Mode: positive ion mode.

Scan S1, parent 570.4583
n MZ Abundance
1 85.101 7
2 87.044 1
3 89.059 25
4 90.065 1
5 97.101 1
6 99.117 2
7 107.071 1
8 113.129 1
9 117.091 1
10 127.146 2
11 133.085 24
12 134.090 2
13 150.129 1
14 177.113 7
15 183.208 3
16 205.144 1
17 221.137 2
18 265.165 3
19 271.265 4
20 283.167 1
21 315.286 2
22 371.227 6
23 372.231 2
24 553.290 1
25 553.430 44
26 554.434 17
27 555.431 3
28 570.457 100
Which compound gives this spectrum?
C29H64NO9+; most likely C29H60O9 as [M+NH4]+. No structure assigned. Likely class: Organooxygen compounds. (p = 0.96). RT 6.6 min.
Structure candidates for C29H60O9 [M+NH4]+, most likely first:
- 0.33 CCCCCCCCCCCCCOCCOCCOCCOCCOCCOCCOCCOCCO
- 0.07 CC(C)CCCCCCCCCCOCCOCCOCCOCCOCCOCCOCCOCCO
- 0.60 none of these
Assigned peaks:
- m/z 570.457 C29H64NO9+ precursor
- m/z 553.430 C29H61O9+
- m/z 371.227 C16H35O9+
- m/z 265.165 C12H25O6+
- m/z 177.113 C8H17O4+
- m/z 133.085 C6H13O3+
- m/z 89.059 C4H9O2+
- m/z 85.101 C6H13+

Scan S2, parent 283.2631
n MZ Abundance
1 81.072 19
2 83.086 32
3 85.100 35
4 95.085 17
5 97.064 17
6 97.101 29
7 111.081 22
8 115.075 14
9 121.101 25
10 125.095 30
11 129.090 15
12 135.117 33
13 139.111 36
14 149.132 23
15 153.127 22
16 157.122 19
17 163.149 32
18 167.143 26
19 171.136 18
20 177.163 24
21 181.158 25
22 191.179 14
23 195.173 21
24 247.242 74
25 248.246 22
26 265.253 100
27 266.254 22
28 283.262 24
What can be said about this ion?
The ion is C18H35O2+. (p = 1.00). RT 6.3 min.
Assigned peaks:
- m/z 283.262 C18H35O2+ precursor
- m/z 265.253 C18H33O+
- m/z 247.242 C18H31+
- m/z 195.173 C13H23O+
- m/z 181.158 C12H21O+
- m/z 167.143 C11H19O+
- m/z 157.122 C9H17O2+
- m/z 153.127 C10H17O+
- m/z 149.132 C11H17+
- m/z 139.111 C9H15O+
- m/z 135.117 C10H15+
- m/z 121.101 C9H13+
- m/z 115.075 C6H11O2+
- m/z 111.081 C7H11O+
- m/z 97.101 C7H13+
- m/z 97.064 C6H9O+
- m/z 95.085 C7H11+
- m/z 85.100 C6H13+
- m/z 83.086 C6H11+

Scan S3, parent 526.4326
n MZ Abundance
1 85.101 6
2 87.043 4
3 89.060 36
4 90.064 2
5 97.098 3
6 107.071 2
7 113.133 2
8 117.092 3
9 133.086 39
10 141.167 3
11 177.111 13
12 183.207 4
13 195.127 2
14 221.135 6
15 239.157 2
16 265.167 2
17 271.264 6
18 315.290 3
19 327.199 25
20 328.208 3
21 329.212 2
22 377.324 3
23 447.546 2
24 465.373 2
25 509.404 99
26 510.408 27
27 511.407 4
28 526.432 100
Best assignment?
C27H60NO8+; most likely C27H56O8 as [M+NH4]+. No structure assigned. Likely class: Organooxygen compounds. (p = 0.91). RT 6.6 min.
Structure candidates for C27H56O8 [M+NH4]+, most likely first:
- 0.23 CCCCCCCCCCCCCOCCOCCOCCOCCOCCOCCOCCO
- 0.16 CC(C)CCCCCCCCCCOCCOCCOCCOCCOCCOCCOCCO
- 0.61 none of these
Assigned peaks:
- m/z 526.432 C27H60NO8+ precursor
- m/z 509.404 C27H57O8+
- m/z 271.264 C17H35O2+
- m/z 85.101 C6H13+

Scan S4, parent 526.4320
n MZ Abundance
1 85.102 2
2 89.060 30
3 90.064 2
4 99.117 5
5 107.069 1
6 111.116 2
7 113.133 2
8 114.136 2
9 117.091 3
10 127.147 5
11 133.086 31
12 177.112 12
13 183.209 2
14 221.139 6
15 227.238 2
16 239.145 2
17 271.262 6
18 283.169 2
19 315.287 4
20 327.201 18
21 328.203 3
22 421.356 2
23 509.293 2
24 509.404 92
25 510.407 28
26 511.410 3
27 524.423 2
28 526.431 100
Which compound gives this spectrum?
C27H60NO8+; most likely C27H56O8 as [M+NH4]+. No structure assigned. Likely class: Organooxygen compounds. (p = 0.91). RT 6.6 min.
Structure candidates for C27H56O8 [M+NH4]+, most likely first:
- 0.23 CCCCCCCCCCCCCOCCOCCOCCOCCOCCOCCOCCO
- 0.16 CC(C)CCCCCCCCCCOCCOCCOCCOCCOCCOCCOCCO
- 0.61 none of these
Assigned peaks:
- m/z 526.431 C27H60NO8+ precursor
- m/z 509.404 C27H57O8+
- m/z 327.201 C14H31O8+
- m/z 271.262 C17H35O2+
- m/z 127.147 C9H19+
- m/z 99.117 C7H15+

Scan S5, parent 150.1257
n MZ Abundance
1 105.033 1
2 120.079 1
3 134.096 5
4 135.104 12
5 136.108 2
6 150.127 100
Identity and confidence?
Not annotated. RT 8.0 min.

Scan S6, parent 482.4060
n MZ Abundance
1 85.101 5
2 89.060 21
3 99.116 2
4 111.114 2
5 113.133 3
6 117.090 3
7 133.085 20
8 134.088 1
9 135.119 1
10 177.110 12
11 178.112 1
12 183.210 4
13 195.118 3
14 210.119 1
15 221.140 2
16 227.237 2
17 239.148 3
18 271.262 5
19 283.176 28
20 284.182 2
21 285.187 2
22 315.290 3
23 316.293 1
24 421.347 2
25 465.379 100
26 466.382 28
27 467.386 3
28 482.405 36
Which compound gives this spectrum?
C25H56NO7+; most likely C25H52O7 as [M+NH4]+. No structure assigned. Likely class: Organooxygen compounds. (p = 0.90). RT 6.6 min.
Structure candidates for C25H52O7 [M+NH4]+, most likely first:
- 0.33 CCCCCCCCCCCCCOCCOCCOCCOCCOCCOCCO
- 0.15 CC(C)CCCCCCCCCCOCCOCCOCCOCCOCCOCCO
- 0.52 none of these
Assigned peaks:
- m/z 482.405 C25H56NO7+ precursor
- m/z 465.379 C25H53O7+
- m/z 283.176 C12H27O7+
- m/z 85.101 C6H13+

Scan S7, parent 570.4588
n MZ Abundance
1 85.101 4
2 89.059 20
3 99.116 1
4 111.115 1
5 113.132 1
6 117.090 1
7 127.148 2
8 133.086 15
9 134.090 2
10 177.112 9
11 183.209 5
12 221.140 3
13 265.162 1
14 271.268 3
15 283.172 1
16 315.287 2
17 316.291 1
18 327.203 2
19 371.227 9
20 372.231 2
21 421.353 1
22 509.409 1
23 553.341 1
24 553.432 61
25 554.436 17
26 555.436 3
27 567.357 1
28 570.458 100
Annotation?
C29H64NO9+; most likely C29H60O9 as [M+NH4]+. No structure assigned. Likely class: Organooxygen compounds. (p = 0.97). RT 6.7 min.
Structure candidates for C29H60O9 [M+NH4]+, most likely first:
- 0.33 CCCCCCCCCCCCCOCCOCCOCCOCCOCCOCCOCCOCCO
- 0.07 CC(C)CCCCCCCCCCOCCOCCOCCOCCOCCOCCOCCOCCO
- 0.60 none of these
Assigned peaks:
- m/z 570.458 C29H64NO9+ precursor
- m/z 553.432 C29H61O9+
- m/z 371.227 C16H35O9+
- m/z 177.112 C8H17O4+
- m/z 133.086 C6H13O3+
- m/z 89.059 C4H9O2+
- m/z 85.101 C6H13+

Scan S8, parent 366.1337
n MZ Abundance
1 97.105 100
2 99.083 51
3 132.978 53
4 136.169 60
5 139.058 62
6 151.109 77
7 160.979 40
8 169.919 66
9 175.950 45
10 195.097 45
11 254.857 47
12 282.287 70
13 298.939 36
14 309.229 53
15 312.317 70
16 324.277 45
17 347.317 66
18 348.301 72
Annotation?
Not annotated. RT 7.1 min.

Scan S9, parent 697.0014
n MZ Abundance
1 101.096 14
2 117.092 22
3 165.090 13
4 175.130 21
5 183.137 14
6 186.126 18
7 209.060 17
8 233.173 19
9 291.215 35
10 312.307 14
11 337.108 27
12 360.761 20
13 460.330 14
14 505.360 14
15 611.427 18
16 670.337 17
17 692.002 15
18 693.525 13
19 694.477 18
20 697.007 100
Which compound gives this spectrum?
Unassigned. RT 8.0 min.

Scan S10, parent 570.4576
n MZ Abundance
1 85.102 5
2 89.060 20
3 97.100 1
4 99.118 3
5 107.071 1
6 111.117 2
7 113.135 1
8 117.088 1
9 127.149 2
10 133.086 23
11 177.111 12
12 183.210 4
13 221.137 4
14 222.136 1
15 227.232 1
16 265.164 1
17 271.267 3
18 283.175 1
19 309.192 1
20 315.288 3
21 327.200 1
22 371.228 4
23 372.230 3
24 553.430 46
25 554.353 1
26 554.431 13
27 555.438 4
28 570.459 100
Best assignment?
C29H64NO9+; most likely C29H60O9 as [M+NH4]+. No structure assigned. Likely class: Organooxygen compounds. (p = 0.96). RT 6.6 min.
Structure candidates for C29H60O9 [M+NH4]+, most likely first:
- 0.33 CCCCCCCCCCCCCOCCOCCOCCOCCOCCOCCOCCOCCO
- 0.07 CC(C)CCCCCCCCCCOCCOCCOCCOCCOCCOCCOCCOCCO
- 0.60 none of these
Assigned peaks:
- m/z 570.459 C29H64NO9+ precursor
- m/z 553.430 C29H61O9+
- m/z 371.228 C16H35O9+
- m/z 221.137 C10H21O5+
- m/z 183.210 C13H27+
- m/z 177.111 C8H17O4+
- m/z 133.086 C6H13O3+
- m/z 99.118 C7H15+
- m/z 89.060 C4H9O2+
- m/z 85.102 C6H13+

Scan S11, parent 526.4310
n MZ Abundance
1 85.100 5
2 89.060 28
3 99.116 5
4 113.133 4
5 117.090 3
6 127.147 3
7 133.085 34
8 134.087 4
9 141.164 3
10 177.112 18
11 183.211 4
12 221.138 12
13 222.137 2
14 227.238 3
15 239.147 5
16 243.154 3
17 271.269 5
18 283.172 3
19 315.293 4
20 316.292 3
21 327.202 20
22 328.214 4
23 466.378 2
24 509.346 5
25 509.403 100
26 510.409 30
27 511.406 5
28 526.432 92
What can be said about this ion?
C27H60NO8+; most likely C27H56O8 as [M+NH4]+. No structure assigned. Likely class: Organooxygen compounds. (p = 0.91). RT 6.6 min.
Structure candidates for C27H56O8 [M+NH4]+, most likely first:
- 0.23 CCCCCCCCCCCCCOCCOCCOCCOCCOCCOCCOCCO
- 0.16 CC(C)CCCCCCCCCCOCCOCCOCCOCCOCCOCCOCCO
- 0.61 none of these
Assigned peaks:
- m/z 526.432 C27H60NO8+ precursor
- m/z 509.403 C27H57O8+
- m/z 327.202 C14H31O8+
- m/z 239.147 C10H23O6+
- m/z 99.116 C7H15+
- m/z 85.100 C6H13+

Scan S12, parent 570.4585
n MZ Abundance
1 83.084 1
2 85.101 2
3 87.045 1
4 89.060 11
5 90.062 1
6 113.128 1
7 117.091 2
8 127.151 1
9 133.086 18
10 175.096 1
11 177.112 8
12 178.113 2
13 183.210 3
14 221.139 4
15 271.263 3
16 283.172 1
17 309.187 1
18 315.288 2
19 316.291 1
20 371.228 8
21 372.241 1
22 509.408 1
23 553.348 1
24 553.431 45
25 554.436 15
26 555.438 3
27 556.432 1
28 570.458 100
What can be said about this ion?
C29H64NO9+; most likely C29H60O9 as [M+NH4]+. No structure assigned. Likely class: Organooxygen compounds. (p = 0.96). RT 6.7 min.
Structure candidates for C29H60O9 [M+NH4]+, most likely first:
- 0.33 CCCCCCCCCCCCCOCCOCCOCCOCCOCCOCCOCCOCCO
- 0.07 CC(C)CCCCCCCCCCOCCOCCOCCOCCOCCOCCOCCOCCO
- 0.60 none of these
Assigned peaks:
- m/z 570.458 C29H64NO9+ precursor
- m/z 553.431 C29H61O9+
- m/z 371.228 C16H35O9+
- m/z 271.263 C17H35O2+
- m/z 221.139 C10H21O5+
- m/z 183.210 C13H27+
- m/z 177.112 C8H17O4+
- m/z 133.086 C6H13O3+
- m/z 89.060 C4H9O2+
- m/z 85.101 C6H13+

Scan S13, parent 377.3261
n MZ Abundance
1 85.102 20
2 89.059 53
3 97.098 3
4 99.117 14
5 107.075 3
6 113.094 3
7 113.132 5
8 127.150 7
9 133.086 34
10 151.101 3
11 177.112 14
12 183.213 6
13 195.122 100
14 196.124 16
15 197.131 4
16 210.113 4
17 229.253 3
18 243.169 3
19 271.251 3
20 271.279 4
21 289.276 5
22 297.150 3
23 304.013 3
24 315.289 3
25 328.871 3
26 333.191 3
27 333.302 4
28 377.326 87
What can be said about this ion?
C21H45O5+; most likely C21H44O5 as [M+H]+. No structure assigned. Likely class: Organooxygen compounds. (p = 0.96). RT 6.7 min.
Structure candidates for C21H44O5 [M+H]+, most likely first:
- 0.43 2-[2-[2-(2-tridecoxyethoxy)ethoxy]ethoxy]ethanol, CCCCCCCCCCCCCOCCOCCOCCOCCO
- 0.05 2-[2-[2-[2-(11-methyldodecoxy)ethoxy]ethoxy]ethoxy]ethanol, CC(C)CCCCCCCCCCOCCOCCOCCOCCO
- 0.52 none of these
Assigned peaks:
- m/z 377.326 C21H45O5+ precursor
- m/z 195.122 C8H19O5+
- m/z 113.132 C8H17+
- m/z 99.117 C7H15+

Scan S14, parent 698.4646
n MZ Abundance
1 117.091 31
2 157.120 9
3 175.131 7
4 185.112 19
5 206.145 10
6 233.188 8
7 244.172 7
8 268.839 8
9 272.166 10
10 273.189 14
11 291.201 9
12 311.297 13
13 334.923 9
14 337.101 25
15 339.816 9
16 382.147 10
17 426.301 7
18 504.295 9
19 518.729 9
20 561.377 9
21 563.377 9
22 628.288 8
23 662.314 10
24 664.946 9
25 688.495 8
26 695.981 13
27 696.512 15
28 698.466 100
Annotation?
Unassigned. RT 8.1 min.

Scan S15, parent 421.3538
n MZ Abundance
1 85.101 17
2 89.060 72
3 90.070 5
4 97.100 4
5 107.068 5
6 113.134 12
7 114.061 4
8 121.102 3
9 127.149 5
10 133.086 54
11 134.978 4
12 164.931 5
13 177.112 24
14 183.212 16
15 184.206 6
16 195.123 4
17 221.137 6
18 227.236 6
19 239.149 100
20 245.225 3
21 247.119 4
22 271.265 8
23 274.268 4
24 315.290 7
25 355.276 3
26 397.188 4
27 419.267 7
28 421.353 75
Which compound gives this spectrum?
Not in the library, but it fragments like Laureth-5 (CCCCCCCCCCCCOCCOCCOCCOCCOCCO) offset by +14.0157 = +CH2. So [M+H]+ of C23H48O6. Suggests one more CH2 (methylated form or homolog). Treat the relationship as a lead only. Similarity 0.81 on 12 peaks. RT 6.8 min.
Assigned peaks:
- m/z 421.353 C23H49O6+ precursor
- m/z 239.149 C10H23O6+
- m/z 195.123 C8H19O5+
- m/z 183.212 C13H27+
- m/z 85.101 C6H13+

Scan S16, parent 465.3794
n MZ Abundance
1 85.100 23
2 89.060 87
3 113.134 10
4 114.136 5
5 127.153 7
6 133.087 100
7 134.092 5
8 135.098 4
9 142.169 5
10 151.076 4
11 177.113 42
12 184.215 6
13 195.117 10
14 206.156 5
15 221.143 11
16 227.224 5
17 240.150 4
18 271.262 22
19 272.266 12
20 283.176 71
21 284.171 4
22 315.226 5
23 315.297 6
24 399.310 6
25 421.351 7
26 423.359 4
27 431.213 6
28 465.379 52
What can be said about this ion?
C25H53O7+; most likely C25H52O7 as [M+H]+. No structure assigned. (p = 0.95). RT 6.8 min.
Structure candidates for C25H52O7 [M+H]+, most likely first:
- 0.34 CCCCCCCCCCCCCOCCOCCOCCOCCOCCOCCO
- 0.13 CC(C)CCCCCCCCCCOCCOCCOCCOCCOCCOCCO
- 0.53 none of these
Assigned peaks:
- m/z 465.379 C25H53O7+ precursor
- m/z 421.351 C23H49O6+
- m/z 399.310 C23H43O5+
- m/z 283.176 C12H27O7+
- m/z 271.262 C17H35O2+
- m/z 85.100 C6H13+

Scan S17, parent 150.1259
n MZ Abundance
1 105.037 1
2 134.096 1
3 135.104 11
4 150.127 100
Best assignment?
The ion is C10H16N+. (p = 0.91). RT 7.1 min.
Assigned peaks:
- m/z 150.127 C10H16N+ precursor
- m/z 135.104 C9H13N+•
- m/z 134.096 C9H12N+

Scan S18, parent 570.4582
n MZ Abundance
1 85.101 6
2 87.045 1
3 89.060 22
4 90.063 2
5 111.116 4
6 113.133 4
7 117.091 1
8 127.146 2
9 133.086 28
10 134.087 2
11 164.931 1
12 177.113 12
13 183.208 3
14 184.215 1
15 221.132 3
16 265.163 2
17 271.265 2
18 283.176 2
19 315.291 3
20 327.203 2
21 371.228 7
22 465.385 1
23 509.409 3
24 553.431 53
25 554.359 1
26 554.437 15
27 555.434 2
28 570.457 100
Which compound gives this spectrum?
C29H64NO9+; most likely C29H60O9 as [M+NH4]+. No structure assigned. Likely class: Organooxygen compounds. (p = 0.96). RT 6.6 min.
Structure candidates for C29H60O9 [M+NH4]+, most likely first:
- 0.33 CCCCCCCCCCCCCOCCOCCOCCOCCOCCOCCOCCOCCO
- 0.07 CC(C)CCCCCCCCCCOCCOCCOCCOCCOCCOCCOCCOCCO
- 0.60 none of these
Assigned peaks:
- m/z 570.457 C29H64NO9+ precursor
- m/z 553.431 C29H61O9+
- m/z 371.228 C16H35O9+
- m/z 265.163 C12H25O6+
- m/z 221.132 C17H17+
- m/z 177.113 C8H17O4+
- m/z 133.086 C6H13O3+
- m/z 113.133 C8H17+
- m/z 111.116 C8H15+
- m/z 89.060 C4H9O2+
- m/z 85.101 C6H13+

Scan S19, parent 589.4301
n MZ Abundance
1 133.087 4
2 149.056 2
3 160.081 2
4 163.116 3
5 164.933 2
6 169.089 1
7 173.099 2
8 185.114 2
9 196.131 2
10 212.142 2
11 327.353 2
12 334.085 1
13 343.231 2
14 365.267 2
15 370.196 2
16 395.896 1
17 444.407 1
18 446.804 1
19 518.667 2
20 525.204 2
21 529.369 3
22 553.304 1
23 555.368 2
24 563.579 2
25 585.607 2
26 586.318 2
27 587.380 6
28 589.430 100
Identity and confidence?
No confident match or formula. RT 6.8 min.

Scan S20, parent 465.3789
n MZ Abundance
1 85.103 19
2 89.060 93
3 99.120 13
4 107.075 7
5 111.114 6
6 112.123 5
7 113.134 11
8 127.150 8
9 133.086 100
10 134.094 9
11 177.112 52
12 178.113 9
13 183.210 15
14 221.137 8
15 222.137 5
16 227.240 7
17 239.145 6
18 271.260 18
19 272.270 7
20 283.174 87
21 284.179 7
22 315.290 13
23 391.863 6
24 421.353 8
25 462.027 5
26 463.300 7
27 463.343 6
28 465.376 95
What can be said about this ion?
C25H53O7+; most likely C25H52O7 as [M+H]+. No structure assigned. (p = 0.97). RT 6.6 min.
Structure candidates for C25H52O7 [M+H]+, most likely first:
- 0.34 CCCCCCCCCCCCCOCCOCCOCCOCCOCCOCCO
- 0.13 CC(C)CCCCCCCCCCOCCOCCOCCOCCOCCOCCO
- 0.53 none of these
Assigned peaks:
- m/z 465.376 C25H53O7+ precursor
- m/z 421.353 C23H49O6+
- m/z 315.290 C19H39O3+
- m/z 283.174 C12H27O7+
- m/z 183.210 C13H27+

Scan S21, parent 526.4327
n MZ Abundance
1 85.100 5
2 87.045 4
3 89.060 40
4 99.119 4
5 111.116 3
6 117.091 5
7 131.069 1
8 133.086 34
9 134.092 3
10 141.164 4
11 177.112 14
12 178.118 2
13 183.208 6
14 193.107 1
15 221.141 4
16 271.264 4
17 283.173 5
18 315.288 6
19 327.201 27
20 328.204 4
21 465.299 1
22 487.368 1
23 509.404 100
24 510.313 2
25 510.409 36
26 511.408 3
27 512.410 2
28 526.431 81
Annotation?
C27H60NO8+; most likely C27H56O8 as [M+NH4]+. No structure assigned. Likely class: Organooxygen compounds. (p = 0.91). RT 6.7 min.
Structure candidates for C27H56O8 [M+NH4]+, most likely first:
- 0.23 CCCCCCCCCCCCCOCCOCCOCCOCCOCCOCCOCCO
- 0.16 CC(C)CCCCCCCCCCOCCOCCOCCOCCOCCOCCOCCO
- 0.61 none of these
Assigned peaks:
- m/z 526.431 C27H60NO8+ precursor
- m/z 509.404 C27H57O8+
- m/z 327.201 C14H31O8+
- m/z 283.173 C12H27O7+
- m/z 141.164 C10H21+
- m/z 117.091 C6H13O2+
- m/z 85.100 C6H13+

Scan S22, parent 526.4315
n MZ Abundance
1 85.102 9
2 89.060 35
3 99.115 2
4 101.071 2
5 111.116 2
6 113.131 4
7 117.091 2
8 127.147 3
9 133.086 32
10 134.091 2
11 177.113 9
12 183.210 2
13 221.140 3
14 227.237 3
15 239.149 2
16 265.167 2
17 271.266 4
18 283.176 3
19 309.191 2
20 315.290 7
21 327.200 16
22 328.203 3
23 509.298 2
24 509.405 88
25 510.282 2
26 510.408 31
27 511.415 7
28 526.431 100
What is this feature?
C27H60NO8+; most likely C27H56O8 as [M+NH4]+. No structure assigned. Likely class: Organooxygen compounds. (p = 0.92). RT 6.6 min.
Structure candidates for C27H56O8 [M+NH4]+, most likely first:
- 0.23 CCCCCCCCCCCCCOCCOCCOCCOCCOCCOCCOCCO
- 0.16 CC(C)CCCCCCCCCCOCCOCCOCCOCCOCCOCCOCCO
- 0.61 none of these
Assigned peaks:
- m/z 526.431 C27H60NO8+ precursor
- m/z 509.405 C27H57O8+
- m/z 327.200 C14H31O8+
- m/z 85.102 C6H13+

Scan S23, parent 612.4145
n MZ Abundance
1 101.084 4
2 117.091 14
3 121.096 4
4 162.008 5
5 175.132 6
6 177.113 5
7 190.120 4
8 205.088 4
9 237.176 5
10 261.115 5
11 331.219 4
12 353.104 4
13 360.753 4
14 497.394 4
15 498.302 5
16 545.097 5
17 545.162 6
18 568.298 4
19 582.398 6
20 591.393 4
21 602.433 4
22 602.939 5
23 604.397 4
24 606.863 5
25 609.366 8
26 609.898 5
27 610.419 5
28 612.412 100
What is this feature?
No confident match or formula. RT 7.3 min.

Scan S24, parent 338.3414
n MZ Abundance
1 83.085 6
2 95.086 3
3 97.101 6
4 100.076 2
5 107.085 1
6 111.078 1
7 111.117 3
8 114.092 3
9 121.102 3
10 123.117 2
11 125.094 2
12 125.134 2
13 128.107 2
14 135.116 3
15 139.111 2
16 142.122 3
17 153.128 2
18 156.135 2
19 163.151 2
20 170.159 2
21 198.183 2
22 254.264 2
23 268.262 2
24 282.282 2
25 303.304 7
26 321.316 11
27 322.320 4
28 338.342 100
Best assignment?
C22H44NO+; most likely C22H43NO as [M+H]+. No structure assigned. Likely class: Fatty Acyls. (p = 0.96). RT 8.3 min.
Assigned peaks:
- m/z 338.342 C22H44NO+ precursor
- m/z 321.316 C22H41O+
- m/z 303.304 C22H39+
- m/z 268.262 C17H34NO+
- m/z 153.128 C10H17O+
- m/z 142.122 C8H16NO+
- m/z 139.111 C9H15O+
- m/z 135.116 C10H15+
- m/z 128.107 C7H14NO+
- m/z 123.117 C9H15+
- m/z 121.102 C9H13+
- m/z 111.117 C8H15+
- m/z 107.085 C8H11+
- m/z 100.076 C5H10NO+
- m/z 97.101 C7H13+
- m/z 95.086 C7H11+
- m/z 83.085 C6H11+

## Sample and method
Source: Homo sapiens
Instrument: maXis
This injection: material: feces
Project: Danone fermentation study
